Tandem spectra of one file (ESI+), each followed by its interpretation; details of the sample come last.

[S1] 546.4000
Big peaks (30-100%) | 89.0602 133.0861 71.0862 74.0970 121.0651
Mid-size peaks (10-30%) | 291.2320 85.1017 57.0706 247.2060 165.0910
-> Assigned ions: 291.2320 C19H31O2+, 121.0651 C8H9O+, 71.0862 C5H11+. The ion is C29H56NO8+. Class: Phenol ethers. Estimated probability 1.00. RT = 10.3 min

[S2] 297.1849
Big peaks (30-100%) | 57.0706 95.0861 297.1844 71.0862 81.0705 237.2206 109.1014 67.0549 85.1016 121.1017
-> Fragment formulas: 95.0861 C7H11+, 57.0706 C4H9+. The ion is C20H25O2+. Estimated probability 0.99. RT = 10.2 min

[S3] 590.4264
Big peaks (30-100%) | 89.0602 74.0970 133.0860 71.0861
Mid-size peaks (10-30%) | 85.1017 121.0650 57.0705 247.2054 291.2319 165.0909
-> Main product ions: 121.0650 C8H9O+, 85.1017 C6H13+, 71.0861 C5H11+, 57.0705 C4H9+. The ion is C31H60NO9+. Class: Phenol ethers. Estimated probability 1.00. RT = 10.3 min

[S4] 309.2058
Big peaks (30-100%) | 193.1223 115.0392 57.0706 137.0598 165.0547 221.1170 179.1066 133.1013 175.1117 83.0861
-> Assigned ions: 193.1223 C12H17O2+, 137.0598 C8H9O2+, 115.0392 C5H7O3+, 57.0706 C4H9+. The ion is C18H29O4+. Estimated probability 1.00. RT = 10.3 min

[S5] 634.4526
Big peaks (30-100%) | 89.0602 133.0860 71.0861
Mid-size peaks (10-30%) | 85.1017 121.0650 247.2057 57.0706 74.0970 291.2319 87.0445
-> Fragment formulas: 133.0860 C6H13O3+, 89.0602 C4H9O2+. The ion is C33H64NO10+. Estimated probability 1.00. RT = 10.3 min

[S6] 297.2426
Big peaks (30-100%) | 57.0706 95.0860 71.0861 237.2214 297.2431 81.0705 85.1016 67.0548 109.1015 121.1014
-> Assigned ions: 95.0860 C7H11+, 57.0706 C4H9+. The ion is C18H33O3+. Estimated probability 1.00. RT = 10.2 min

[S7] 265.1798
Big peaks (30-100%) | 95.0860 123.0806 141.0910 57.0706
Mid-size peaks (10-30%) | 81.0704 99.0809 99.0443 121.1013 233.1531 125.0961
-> Fragments: 141.0910 C8H13O2+, 123.0806 C8H11O+, 95.0860 C7H11+, 57.0706 C4H9+. The ion is C16H25O3+. May be an in-source fragment. Estimated probability 1.00. RT = 10.3 min

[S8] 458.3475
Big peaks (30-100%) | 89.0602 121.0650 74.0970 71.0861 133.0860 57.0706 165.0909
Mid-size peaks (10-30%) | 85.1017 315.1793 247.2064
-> Fragment formulas: 121.0650 C8H9O+, 71.0861 C5H11+. The ion is C25H48NO6+. Class: Benzene and substituted derivatives. Estimated probability 1.00. RT = 10.3 min

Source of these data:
Source given for the study: environmental samples
Mass spectrometer: Q Exactive HF
Study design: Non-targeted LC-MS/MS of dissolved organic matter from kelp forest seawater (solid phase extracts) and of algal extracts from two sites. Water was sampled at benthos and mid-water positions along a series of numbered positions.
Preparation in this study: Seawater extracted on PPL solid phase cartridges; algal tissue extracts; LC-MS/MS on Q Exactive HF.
Sample metadata: setting: kelp forest site 1; extract: PPL solid phase extraction; water position: Mid_water; material: seawater dissolved organic matter
Project: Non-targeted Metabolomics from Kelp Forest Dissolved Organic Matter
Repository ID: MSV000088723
